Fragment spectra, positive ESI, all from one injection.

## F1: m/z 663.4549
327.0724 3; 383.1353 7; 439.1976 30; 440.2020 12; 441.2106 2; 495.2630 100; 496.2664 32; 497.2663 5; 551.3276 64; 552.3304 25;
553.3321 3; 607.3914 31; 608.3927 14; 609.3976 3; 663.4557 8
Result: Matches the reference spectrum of Tris(2,4-di-tert-butylphenyl)phosphate. Formula C42H63O4P, ion [M+H]+, structure CC(C)(C)c1ccc(OP(=O)(Oc2ccc(C(C)(C)C)cc2C(C)(C)C)Oc2ccc(C(C)(C)C)cc2C(C)(C)C)c(C(C)(C)C)c1. tR 8.3 min.
Annotated peaks: m/z 551.3276 C34H48O4P+; m/z 607.3914 C38H56O4P+ (C4H8 lost); m/z 663.4557 C42H64O4P+ (precursor)

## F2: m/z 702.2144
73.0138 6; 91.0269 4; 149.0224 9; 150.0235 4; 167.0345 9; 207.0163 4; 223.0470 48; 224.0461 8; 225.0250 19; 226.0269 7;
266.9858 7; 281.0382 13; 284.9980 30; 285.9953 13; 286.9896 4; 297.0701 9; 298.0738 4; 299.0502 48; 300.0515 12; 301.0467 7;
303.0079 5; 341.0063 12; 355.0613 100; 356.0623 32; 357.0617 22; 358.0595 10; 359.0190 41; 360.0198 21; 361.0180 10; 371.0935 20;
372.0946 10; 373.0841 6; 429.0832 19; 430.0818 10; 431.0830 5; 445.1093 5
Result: Level 4: C30H34F3N3O13 | [M+H]+. tR 6.9 min.
Annotated peaks: m/z 149.0224 C8H5O3+; m/z 223.0470 C11H6F3N2+; m/z 266.9858 C7H2F3N2O6+; m/z 431.0830 C17H19O13+

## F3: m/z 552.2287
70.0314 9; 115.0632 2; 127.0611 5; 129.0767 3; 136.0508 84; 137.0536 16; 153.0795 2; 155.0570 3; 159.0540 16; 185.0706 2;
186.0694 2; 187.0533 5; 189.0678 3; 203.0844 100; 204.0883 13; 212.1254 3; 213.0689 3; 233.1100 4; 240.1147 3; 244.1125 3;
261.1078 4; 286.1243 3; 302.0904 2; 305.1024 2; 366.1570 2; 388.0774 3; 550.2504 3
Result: C26H28F2N9O3+ fits the precursor and fragments; [M+H]+ of C26H27F2N9O3. Structure not assigned. tR 1.0 min.
Annotated peaks: m/z 127.0611 C4H7N4O+; m/z 203.0844 C6H9F2N6+

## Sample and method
Sample origin: Staphylococcus sp.
Acquired on: impact HD
Sample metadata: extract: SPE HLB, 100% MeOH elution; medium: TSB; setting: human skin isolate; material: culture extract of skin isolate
Data set: Human Skin Microbiome Isolates
